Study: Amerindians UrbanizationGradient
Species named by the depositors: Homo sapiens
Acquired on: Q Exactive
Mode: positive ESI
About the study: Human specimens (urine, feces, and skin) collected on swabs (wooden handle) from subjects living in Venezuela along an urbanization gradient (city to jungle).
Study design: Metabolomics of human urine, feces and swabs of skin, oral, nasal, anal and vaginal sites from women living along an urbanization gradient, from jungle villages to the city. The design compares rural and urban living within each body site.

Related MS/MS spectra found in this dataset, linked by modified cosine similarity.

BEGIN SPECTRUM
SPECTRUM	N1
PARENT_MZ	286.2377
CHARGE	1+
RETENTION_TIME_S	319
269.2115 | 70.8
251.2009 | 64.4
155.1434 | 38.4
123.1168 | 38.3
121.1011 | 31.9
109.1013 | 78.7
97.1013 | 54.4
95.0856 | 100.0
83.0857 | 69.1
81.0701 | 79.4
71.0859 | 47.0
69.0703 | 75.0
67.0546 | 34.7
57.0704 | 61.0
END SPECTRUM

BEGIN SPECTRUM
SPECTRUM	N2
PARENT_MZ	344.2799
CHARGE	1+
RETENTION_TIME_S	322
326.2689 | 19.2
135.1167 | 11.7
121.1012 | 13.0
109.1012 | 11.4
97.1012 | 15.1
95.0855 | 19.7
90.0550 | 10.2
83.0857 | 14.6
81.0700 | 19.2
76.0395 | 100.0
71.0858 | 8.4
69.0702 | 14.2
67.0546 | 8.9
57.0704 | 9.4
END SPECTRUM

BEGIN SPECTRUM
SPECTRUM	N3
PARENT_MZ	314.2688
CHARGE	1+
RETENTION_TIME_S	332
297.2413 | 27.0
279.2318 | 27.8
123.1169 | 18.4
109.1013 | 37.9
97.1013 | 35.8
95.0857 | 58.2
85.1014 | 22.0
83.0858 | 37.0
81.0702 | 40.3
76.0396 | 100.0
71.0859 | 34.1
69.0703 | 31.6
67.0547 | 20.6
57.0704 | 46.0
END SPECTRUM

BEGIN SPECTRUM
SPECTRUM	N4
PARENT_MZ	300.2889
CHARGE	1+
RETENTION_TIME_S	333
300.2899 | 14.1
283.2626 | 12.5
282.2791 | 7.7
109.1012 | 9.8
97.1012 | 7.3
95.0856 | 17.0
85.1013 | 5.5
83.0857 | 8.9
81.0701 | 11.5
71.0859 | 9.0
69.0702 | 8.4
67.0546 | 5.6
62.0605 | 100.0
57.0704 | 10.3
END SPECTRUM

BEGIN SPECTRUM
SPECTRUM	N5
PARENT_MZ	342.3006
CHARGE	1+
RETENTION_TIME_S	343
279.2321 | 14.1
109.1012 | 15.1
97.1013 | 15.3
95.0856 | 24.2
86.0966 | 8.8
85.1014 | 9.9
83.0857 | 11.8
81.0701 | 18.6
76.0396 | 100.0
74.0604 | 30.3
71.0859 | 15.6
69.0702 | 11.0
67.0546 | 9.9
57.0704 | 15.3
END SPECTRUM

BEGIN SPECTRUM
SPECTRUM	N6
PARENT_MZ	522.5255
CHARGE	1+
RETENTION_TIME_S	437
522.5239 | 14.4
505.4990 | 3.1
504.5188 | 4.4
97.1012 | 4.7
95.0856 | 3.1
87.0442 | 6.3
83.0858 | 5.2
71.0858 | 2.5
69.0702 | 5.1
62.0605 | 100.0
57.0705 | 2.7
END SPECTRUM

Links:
N3 = N4 +O -H2 (13.9799)
N6 = N4 +C16H30 (222.2366)
N3 = N1 +C2H4 (28.0311)
N2 = N3 +CH2O (30.0111)
N5 = N3 +C2H4 (28.0318)

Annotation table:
N4: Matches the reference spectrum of Palmitoylethanolamide. Formula C18H37NO2, ion [M+H]+, structure CCCCCCCCCCCCCCCC(=O)NCCO. Shorthand NAE 16:0. Chain isomers are possible. (Carboximidic acids and derivatives)
N3: The ion is C18H36NO3+. Class: Carboxylic acids and derivatives.
N6: The ion is C34H68NO2+.
N1: The ion is C16H32NO3+.
N2: The ion is C19H38NO4+. Class: Carboxylic acids and derivatives.
N5: Neutral formula C20H39NO3 ([M+H]+); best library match N-Stearoylglycine, SMILES CCCCCCCCCCCCCCCCCC(=O)NCC(=O)O. Branching and double-bond position are not determined by this spectrum. (Organic acids and derivatives / Carboxylic acids and derivatives)
